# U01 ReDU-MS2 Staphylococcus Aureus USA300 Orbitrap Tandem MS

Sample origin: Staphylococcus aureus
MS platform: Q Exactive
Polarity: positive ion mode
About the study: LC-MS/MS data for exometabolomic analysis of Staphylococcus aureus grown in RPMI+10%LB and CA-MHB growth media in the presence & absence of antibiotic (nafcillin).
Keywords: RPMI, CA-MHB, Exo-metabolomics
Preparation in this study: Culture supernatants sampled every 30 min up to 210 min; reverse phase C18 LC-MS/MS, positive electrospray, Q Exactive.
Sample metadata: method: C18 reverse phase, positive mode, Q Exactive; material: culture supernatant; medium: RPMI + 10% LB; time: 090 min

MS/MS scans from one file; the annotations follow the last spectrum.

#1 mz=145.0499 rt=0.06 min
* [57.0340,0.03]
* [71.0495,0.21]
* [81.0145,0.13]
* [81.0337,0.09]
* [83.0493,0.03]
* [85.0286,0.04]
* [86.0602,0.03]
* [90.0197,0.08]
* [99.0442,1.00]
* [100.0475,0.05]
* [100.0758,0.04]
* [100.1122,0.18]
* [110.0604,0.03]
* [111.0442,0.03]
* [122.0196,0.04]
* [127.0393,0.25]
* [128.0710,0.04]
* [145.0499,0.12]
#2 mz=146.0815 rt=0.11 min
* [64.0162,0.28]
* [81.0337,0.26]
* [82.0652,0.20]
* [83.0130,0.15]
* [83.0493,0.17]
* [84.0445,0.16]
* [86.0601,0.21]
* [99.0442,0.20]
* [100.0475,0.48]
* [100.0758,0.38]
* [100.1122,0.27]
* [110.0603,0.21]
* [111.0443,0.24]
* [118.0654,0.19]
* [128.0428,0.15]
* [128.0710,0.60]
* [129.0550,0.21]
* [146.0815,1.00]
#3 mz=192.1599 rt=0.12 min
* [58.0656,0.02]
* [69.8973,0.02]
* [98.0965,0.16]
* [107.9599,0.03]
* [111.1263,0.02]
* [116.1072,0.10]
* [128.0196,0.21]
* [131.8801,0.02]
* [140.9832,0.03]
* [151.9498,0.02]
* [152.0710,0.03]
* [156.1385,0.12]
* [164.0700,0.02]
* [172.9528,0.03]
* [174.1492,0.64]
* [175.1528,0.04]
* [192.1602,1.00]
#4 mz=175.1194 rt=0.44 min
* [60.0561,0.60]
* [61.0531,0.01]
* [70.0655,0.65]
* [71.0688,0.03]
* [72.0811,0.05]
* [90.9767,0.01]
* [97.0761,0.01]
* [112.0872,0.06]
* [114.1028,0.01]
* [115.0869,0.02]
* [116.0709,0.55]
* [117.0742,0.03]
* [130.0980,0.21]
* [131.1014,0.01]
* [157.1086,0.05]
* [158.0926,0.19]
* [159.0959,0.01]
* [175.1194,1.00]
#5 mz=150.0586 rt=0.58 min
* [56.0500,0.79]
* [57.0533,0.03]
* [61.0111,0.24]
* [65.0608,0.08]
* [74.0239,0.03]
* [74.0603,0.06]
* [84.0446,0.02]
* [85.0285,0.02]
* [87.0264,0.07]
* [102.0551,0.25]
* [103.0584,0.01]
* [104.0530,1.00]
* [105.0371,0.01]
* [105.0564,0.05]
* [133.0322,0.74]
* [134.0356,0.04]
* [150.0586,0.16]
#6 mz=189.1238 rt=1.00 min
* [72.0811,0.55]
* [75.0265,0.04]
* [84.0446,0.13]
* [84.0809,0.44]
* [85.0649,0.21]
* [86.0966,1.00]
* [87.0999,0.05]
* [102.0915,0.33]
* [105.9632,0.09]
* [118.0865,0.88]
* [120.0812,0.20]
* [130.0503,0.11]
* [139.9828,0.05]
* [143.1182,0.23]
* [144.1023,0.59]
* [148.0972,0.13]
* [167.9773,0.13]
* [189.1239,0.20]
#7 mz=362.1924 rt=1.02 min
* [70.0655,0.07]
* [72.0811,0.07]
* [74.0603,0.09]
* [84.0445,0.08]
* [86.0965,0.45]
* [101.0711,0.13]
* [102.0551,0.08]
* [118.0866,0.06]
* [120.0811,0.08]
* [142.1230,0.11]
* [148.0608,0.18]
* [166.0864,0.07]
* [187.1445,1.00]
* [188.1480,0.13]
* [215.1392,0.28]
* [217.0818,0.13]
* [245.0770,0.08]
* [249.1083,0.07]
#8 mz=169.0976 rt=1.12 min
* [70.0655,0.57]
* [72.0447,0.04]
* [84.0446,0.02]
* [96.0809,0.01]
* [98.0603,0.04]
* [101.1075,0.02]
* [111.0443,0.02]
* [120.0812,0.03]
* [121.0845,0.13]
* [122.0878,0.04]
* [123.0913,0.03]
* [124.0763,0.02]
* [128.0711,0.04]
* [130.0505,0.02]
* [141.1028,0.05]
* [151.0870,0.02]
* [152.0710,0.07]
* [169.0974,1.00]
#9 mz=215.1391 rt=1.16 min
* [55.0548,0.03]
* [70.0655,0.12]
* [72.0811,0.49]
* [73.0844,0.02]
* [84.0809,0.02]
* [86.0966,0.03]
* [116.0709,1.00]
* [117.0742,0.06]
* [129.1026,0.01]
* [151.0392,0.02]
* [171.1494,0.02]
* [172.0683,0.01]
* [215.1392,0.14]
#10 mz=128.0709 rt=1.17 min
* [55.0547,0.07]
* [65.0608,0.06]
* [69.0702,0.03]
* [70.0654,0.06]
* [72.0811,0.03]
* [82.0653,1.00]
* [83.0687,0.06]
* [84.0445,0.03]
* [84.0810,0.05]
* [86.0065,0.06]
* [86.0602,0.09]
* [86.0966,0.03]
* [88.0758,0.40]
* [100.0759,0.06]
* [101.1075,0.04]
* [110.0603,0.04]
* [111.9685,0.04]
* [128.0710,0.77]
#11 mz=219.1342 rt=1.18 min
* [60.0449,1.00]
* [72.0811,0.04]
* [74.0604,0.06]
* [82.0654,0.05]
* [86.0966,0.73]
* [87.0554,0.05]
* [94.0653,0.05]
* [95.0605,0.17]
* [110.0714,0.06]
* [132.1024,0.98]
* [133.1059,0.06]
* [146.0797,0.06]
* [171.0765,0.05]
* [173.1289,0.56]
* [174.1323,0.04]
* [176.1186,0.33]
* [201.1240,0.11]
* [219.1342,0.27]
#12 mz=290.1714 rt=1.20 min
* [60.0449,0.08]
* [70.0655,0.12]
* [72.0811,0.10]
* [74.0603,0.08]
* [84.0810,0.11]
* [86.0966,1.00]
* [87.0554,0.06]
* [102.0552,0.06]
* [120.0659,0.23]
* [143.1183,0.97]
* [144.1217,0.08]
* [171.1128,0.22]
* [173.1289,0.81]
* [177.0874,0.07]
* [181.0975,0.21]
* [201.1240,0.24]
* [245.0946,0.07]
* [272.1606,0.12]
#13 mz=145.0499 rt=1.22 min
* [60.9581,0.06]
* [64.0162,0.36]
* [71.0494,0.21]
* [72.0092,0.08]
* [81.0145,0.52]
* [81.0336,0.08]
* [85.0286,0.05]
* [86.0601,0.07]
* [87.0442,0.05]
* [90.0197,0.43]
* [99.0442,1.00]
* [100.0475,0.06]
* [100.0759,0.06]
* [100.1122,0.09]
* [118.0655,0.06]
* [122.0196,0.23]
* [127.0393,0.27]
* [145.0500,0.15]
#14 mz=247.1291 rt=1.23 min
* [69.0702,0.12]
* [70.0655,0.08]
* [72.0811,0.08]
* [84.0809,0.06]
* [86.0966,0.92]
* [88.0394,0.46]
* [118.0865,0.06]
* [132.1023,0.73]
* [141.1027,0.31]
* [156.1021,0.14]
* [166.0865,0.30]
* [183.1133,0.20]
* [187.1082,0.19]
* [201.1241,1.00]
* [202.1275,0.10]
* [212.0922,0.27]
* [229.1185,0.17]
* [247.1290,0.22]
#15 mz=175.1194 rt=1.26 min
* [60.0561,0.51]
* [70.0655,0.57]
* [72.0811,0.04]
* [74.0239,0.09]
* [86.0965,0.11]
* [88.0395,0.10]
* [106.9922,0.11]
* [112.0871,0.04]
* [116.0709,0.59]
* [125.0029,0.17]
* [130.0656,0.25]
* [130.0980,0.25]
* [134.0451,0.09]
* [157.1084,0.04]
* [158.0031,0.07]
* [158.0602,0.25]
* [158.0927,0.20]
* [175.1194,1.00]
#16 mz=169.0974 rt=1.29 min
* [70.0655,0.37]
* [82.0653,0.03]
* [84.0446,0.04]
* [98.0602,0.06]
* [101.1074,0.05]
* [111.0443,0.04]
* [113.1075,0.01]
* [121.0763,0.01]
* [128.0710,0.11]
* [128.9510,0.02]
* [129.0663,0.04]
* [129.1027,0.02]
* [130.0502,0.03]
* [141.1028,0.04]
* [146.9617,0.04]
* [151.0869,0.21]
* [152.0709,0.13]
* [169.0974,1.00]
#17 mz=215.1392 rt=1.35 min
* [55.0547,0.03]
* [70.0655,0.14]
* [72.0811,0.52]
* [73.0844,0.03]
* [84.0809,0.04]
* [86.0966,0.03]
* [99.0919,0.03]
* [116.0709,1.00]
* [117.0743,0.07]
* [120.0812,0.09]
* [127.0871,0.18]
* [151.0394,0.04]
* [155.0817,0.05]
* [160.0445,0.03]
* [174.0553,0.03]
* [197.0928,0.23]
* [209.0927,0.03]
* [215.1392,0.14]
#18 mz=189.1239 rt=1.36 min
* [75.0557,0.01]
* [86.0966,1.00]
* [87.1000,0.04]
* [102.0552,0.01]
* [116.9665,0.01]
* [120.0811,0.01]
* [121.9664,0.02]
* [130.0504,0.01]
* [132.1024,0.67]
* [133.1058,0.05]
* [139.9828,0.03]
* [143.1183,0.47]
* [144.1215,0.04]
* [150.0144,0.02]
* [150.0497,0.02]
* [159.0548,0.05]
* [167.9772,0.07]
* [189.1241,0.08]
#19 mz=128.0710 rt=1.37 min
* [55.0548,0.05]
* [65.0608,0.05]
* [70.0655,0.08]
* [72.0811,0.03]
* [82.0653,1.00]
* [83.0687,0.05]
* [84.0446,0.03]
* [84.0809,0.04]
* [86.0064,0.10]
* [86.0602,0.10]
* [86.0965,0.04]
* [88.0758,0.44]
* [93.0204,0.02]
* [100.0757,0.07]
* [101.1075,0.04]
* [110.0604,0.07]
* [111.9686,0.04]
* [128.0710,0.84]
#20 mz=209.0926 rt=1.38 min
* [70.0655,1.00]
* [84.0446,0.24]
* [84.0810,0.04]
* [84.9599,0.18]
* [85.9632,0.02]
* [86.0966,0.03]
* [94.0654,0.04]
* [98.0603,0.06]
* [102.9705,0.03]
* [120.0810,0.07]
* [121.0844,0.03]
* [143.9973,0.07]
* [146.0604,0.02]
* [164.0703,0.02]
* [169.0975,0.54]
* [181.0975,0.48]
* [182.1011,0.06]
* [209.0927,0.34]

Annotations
1 (145.0499): The ion is C6H9O4+.
Annotated peaks: 71.0495: C4H7O+ loss of C2H2O3; 81.0337: C5H5O+ loss of CH2O2 + H2O; 85.0286: C4H5O2+ loss of C2H4O2; 99.0442: C5H7O2+ loss of CH2O2; 127.0393: C6H7O3+ loss of H2O; 145.0499: precursor
2 (146.0815): The ion is C6H12NO3+.
Annotated peaks: 81.0337: C5H5O+ loss of CH7NO2; 82.0652: C5H8N+ loss of CH2O2 + H2O; 83.0130: C4H3O2+ loss of C2H9NO; 83.0493: C5H7O+ loss of CH5NO2; 84.0445: C4H6NO+ loss of C2H6O2; 86.0601: C4H8NO+ loss of C2H4O2; 99.0442: C5H7O2+ loss of CH5NO; 100.0758: C5H10NO+ loss of CH2O2; 110.0603: C6H8NO+ loss of 2 H2O; 111.0443: C6H7O2+ loss of H2O + NH3; 128.0710: C6H10NO2+ loss of H2O; 129.0550: C6H9O3+ loss of NH3; 146.0815: precursor
Possible structures for C6H11NO3 [M+H]+ (probability): 4-amino-5-hydroxy-6-methyloxan-2-one, CC1OC(=O)CC(N)C1O: 0.10; 4-amino-5-oxohexanoic acid, CC(=O)C(N)CCC(=O)O: 0.03; other: 0.87
3 (192.1599): C9H21NO3, seen as [M+H]+; assigned to Triisopropanolamine, CC(O)CN(CC(C)O)CC(C)O. Likely class: Organonitrogen compounds. Confidence 0.90.
Annotated peaks: 98.0965: C6H12N+ loss of C3H10O3; 116.1072: C6H14NO+ loss of C3H8O2; 156.1385: C9H18NO+ loss of 2 H2O; 174.1492: C9H20NO2+ loss of H2O; 192.1602: precursor
Possible structures for C9H21NO3 [M+H]+ (probability): Triisopropanolamine, CC(O)CN(CC(C)O)CC(C)O: 0.90; other: 0.10
4 (175.1194): Arginine, C6H14N4O2, [M+H]+, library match (level 2). SMILES N=C(N)NCCCC(N)C(=O)O.
Annotated peaks: 70.0655: C4H8N+; 72.0811: C4H10N+; 112.0872: C5H10N3+ loss of CH5NO2; 114.1028: C5H12N3+ loss of CH3NO2; 115.0869: C5H11N2O+ loss of CH4N2O; 116.0709: C5H10NO2+ from *CCCC(N)C(=O)O; 130.0980: C5H12N3O+ loss of CH3NO; 157.1086: C6H13N4O+ loss of H2O; 158.0926: C6H12N3O2+ loss of NH3; 175.1194: precursor
5 (150.0586): Neutral formula C5H11NO2S ([M+H]+); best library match Methionine, SMILES CSCCC(N)C(=O)O. Belongs to Organic acids and derivatives > Carboxylic acids and derivatives.
Annotated peaks: 56.0500: C3H6N+ loss of C2H6O2S; 61.0111: C2H5S+ loss of C3H7NO2; 74.0239: C2H4NO2+ loss of C3H8S; 74.0603: C3H8NO+ loss of C2H4OS; 84.0446: C4H6NO+ loss of CH6OS; 85.0285: C4H5O2+ loss of CH7NS; 87.0264: C4H7S+ loss of CH5NO2; 102.0551: C4H8NO2+ loss of CH4S; 104.0530: C4H10NS+ loss of CH2O2; 105.0371: C4H9OS+ loss of CH3NO; 133.0322: C5H9O2S+ loss of NH3; 150.0586: precursor
6 (189.1238): Likely formula C8H16N2O3 ([M+H]+, ion C8H17N2O3+). Likely class: Carboxylic acids and derivatives. Confidence 0.95.
Annotated peaks: 72.0811: C4H10N+; 84.0446: C4H6NO+; 84.0809: C5H10N+; 85.0649: C5H9O+; 86.0966: C5H12N+; 102.0915: C5H12NO+ loss of C3H5NO2; 118.0865: C5H12NO2+ loss of C3H5NO; 130.0503: C5H8NO3+ loss of C3H9N; 143.1182: C7H15N2O+ loss of CH2O2; 144.1023: C7H14NO2+ loss of CH3NO; 148.0972: C6H14NO3+ loss of C2H3N; 189.1239: precursor
7 (362.1924): Likely formula C15H27N3O7 ([M+H]+, ion C15H28N3O7+).
Annotated peaks: 70.0655: C4H8N+; 72.0811: C4H10N+; 74.0603: C3H8NO+; 84.0445: C4H6NO+; 86.0965: C5H12N+; 101.0711: C4H9N2O+; 102.0551: C4H8NO2+; 118.0866: C5H12NO2+; 120.0811: C8H10N+; 142.1230: C8H16NO+; 148.0608: C5H10NO4+; 166.0864: C9H12NO2+; 187.1445: C9H19N2O2+; 215.1392: C10H19N2O3+; 217.0818: C8H13N2O5+; 245.0770: C9H13N2O6+; 249.1083: C9H17N2O6+
Possible structures for C15H27N3O7 [M+H]+ (probability): Leu-Thr-Glu, CC(C)CC(N)C(=O)NC(C(=O)NC(CCC(=O)O)C(=O)O)C(C)O: 0.12; Ile-Thr-Glu, CCC(C)C(N)C(=O)NC(C(=O)NC(CCC(=O)O)C(=O)O)C(C)O: 0.09; other: 0.79
8 (169.0976): The ion is C8H13N2O2+. Confidence 1.00.
Annotated peaks: 70.0655: C4H8N+ loss of C4H5NO2; 72.0447: C3H6NO+ loss of C5H7NO; 84.0446: C4H6NO+ loss of C4H7NO; 98.0603: C5H8NO+ loss of C3H5NO; 128.0711: C6H10NO2+ loss of C2H3N; 141.1028: C7H13N2O+ loss of CO; 151.0870: C8H11N2O+ loss of H2O; 152.0710: C8H10NO2+ loss of NH3; 169.0974: precursor
Possible structures (probability): N-prop-2-enoylpyrrolidine-2-carboxamide, C=CC(=O)NC(=O)C1CCCN1 as [M+H]+: 0.27; Cyclo(-Ala-Pro), CC1N=C(O)C2CCCN2C1=O as [M+H]+: 0.13; Alanyl-proline, CC(N)C(=O)N1CCCC1C(=O)O as [M+H-H2O]+: 0.06; other: 0.54
9 (215.1391): C10H18N2O3, seen as [M+H]+. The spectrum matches Valylproline, CC(C)C(N)C(=O)N1CCCC1C(=O)O (MSI level 2). Belongs to Organic acids and derivatives > Carboxylic acids and derivatives.
Annotated peaks: 55.0548: C4H7+; 70.0655: C4H8N+ pyrrolinium (proline/pyrrolidine immonium); 72.0811: C4H10N+ valine immonium; 84.0809: C5H10N+; 86.0966: C5H12N+; 116.0709: C5H10NO2+ from *N1CCCC1C(=O)O; 129.1026: C6H13N2O+ loss of C4H6O2; 215.1392: precursor
10 (128.0709): Likely formula C6H9NO2 ([M+H]+, ion C6H10NO2+). Likely class: Carboxylic acids and derivatives.
Annotated peaks: 55.0547: C4H7+ loss of C2H3NO2; 70.0654: C4H8N+ loss of C2H2O2; 82.0653: C5H8N+ loss of CH2O2; 84.0810: C5H10N+ loss of CO2; 86.0602: C4H8NO+ loss of C2H2O; 100.0759: C5H10NO+ loss of CO; 110.0603: C6H8NO+ loss of H2O; 128.0710: precursor
Possible structures for C6H9NO2 [M+H]+ (probability): 2,3,4,5-tetrahydropyridine-2-carboxylic acid, O=C(O)C1CCCC=N1: 0.05; 4-methyl-2,3-dihydro-1H-pyrrole-2-carboxylic acid, CC1=CNC(C(=O)O)C1: 0.05; other: 0.90
11 (219.1342): [M+H]+ of Serylleucine (C9H18N2O4); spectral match. CC(C)CC(NC(=O)C(N)CO)C(=O)O The isomer Ser-Ile (CCC(C)C(NC(=O)C(N)CO)C(=O)O) fits about as well.
Annotated peaks: 60.0449: C2H6NO+; 72.0811: C4H10N+; 74.0604: C3H8NO+; 86.0966: C5H12N+; 87.0554: C3H7N2O+; 132.1024: C6H14NO2+ loss of C3H5NO2; 173.1289: C8H17N2O2+ loss of CH2O2; 201.1240: C9H17N2O3+ loss of H2O; 219.1342: precursor
12 (290.1714): Likely formula C12H23N3O5 ([M+H]+, ion C12H24N3O5+). Likely class: Carboxylic acids and derivatives. Confidence 0.96.
Annotated peaks: 60.0449: C2H6NO+; 70.0655: C4H8N+; 72.0811: C4H10N+; 74.0603: C3H8NO+; 84.0810: C5H10N+; 86.0966: C5H12N+; 87.0554: C3H7N2O+; 102.0552: C4H8NO2+; 120.0659: C4H10NO3+; 143.1183: C7H15N2O+; 171.1128: C8H15N2O2+; 173.1289: C8H17N2O2+; 177.0874: C6H13N2O4+; 181.0975: C9H13N2O2+; 201.1240: C9H17N2O3+ loss of C3H7NO2; 272.1606: C12H22N3O4+ loss of H2O
Possible structures for C12H23N3O5 [M+H]+ (probability): Leu-Ser-Ala, CC(C)CC(N)C(=O)NC(CO)C(=O)NC(C)C(=O)O: 0.08; Ser-Leu-Ala, CC(C)CC(NC(=O)C(N)CO)C(=O)NC(C)C(=O)O: 0.07; Gly-Leu-Thr, CC(C)CC(NC(=O)CN)C(=O)NC(C(=O)O)C(C)O: 0.06; other: 0.79
13 (145.0499): The ion is C6H9O4+. Confidence 0.98.
Annotated peaks: 71.0494: C4H7O+ loss of C2H2O3; 81.0336: C5H5O+ loss of CH2O2 + H2O; 85.0286: C4H5O2+ loss of C2H4O2; 87.0442: C4H7O2+ loss of C2H2O2; 99.0442: C5H7O2+ loss of CH2O2; 127.0393: C6H7O3+ loss of H2O; 145.0500: precursor
14 (247.1291): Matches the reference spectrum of aspartylleucine. Formula C10H18N2O5, ion [M+H]+, structure CC(C)CC(NC(=O)C(N)CC(=O)O)C(=O)O. Isomers are not excluded.
Annotated peaks: 69.0702: C5H9+; 70.0655: C4H8N+; 72.0811: C4H10N+; 84.0809: C5H10N+; 86.0966: C5H12N+; 88.0394: C3H6NO2+; 132.1023: C6H14NO2+; 141.1027: C7H13N2O+; 156.1021: C8H14NO2+ loss of C2H5NO3; 166.0865: C9H12NO2+ loss of CH7NO3; 183.1133: C9H15N2O2+ loss of CH2O2 + H2O; 187.1082: C8H15N2O3+ loss of C2H4O2; 201.1241: C9H17N2O3+ loss of CH2O2; 212.0922: C10H14NO4+ loss of H2O + NH3; 229.1185: C10H17N2O4+ loss of H2O; 247.1290: precursor
15 (175.1194): [M+H]+ of C6H14N4O2. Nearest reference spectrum Arginine, N=C(N)NCCCC(N)C(=O)O; the fit is partial, so an isomer is as likely.
Annotated peaks: 70.0655: C4H8N+; 72.0811: C4H10N+; 112.0871: C5H10N3+ loss of CH5NO2; 116.0709: C5H10NO2+ loss of CH5N3; 130.0980: C5H12N3O+ loss of CH3NO; 157.1084: C6H13N4O+ loss of H2O; 158.0927: C6H12N3O2+ loss of NH3; 175.1194: precursor
16 (169.0974): The ion is C8H13N2O2+.
Annotated peaks: 70.0655: C4H8N+ loss of C4H5NO2; 82.0653: C5H8N+ loss of C3H5NO2; 84.0446: C4H6NO+ loss of C4H7NO; 98.0602: C5H8NO+ loss of C3H5NO; 111.0443: C6H7O2+ loss of C2H6N2; 128.0710: C6H10NO2+ loss of C2H3N; 129.0663: C5H9N2O2+ loss of C3H4; 141.1028: C7H13N2O+ loss of CO; 151.0869: C8H11N2O+ loss of H2O; 152.0709: C8H10NO2+ loss of NH3; 169.0974: precursor
Possible structures (probability): N-prop-2-enoylpyrrolidine-2-carboxamide, C=CC(=O)NC(=O)C1CCCN1 as [M+H]+: 0.27; Cyclo(-Ala-Pro), CC1N=C(O)C2CCCN2C1=O as [M+H]+: 0.13; Alanyl-proline, CC(N)C(=O)N1CCCC1C(=O)O as [M+H-H2O]+: 0.06; other: 0.54
17 (215.1392): [M+H]+ of C10H18N2O3. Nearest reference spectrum Valylproline, CC(C)C(N)C(=O)N1CCCC1C(=O)O; the fit is partial, so an isomer is as likely. Belongs to Organic acids and derivatives > Carboxylic acids and derivatives.
Annotated peaks: 55.0547: C4H7+; 70.0655: C4H8N+; 72.0811: C4H10N+; 84.0809: C5H10N+; 86.0966: C5H12N+; 116.0709: C5H10NO2+ loss of C5H9NO; 127.0871: C6H11N2O+ loss of C4H8O2; 215.1392: precursor
18 (189.1239): The ion is C8H17N2O3+. Likely class: Carboxylic acids and derivatives.
Annotated peaks: 86.0966: C5H12N+; 132.1024: C6H14NO2+ loss of C2H3NO; 143.1183: C7H15N2O+ loss of CH2O2; 189.1241: precursor
19 (128.0710): Likely formula C6H9NO2 ([M+H]+, ion C6H10NO2+). Confidence 0.82.
Annotated peaks: 55.0548: C4H7+ loss of C2H3NO2; 70.0655: C4H8N+ loss of C2H2O2; 82.0653: C5H8N+ loss of CH2O2; 84.0809: C5H10N+ loss of CO2; 86.0602: C4H8NO+ loss of C2H2O; 100.0757: C5H10NO+ loss of CO; 110.0604: C6H8NO+ loss of H2O; 128.0710: precursor
Possible structures for C6H9NO2 [M+H]+ (probability): 2,3,4,5-tetrahydropyridine-2-carboxylic acid, O=C(O)C1CCCC=N1: 0.11; 4-methyl-2,3-dihydro-1H-pyrrole-2-carboxylic acid, CC1=CNC(C(=O)O)C1: 0.06; other: 0.83
20 (209.0926): The ion is C10H13N2O3+. Confidence 0.98.
Annotated peaks: 70.0655: C4H8N+; 84.0446: C4H6NO+; 98.0603: C5H8NO+; 120.0810: C8H10N+ loss of C2H3NO3; 181.0975: C9H13N2O2+ loss of CO; 209.0927: precursor
Possible structures (probability): 1,7-diazatricyclo[7.3.0.03,7]dodecane-2,6,8-trione, O=C1C2CCC(=O)N2C(=O)C2CCCN12 as [M+H]+: 0.24; Cyclo(Pro-Glu), O=C(O)CCC1NC(=O)C2CCCN2C1=O as [M+H-H2O]+: 0.06; PyroGlu-Pro, O=C1CCC(C(=O)N2CCCC2C(=O)O)N1 as [M+H-H2O]+: 0.03; other: 0.67
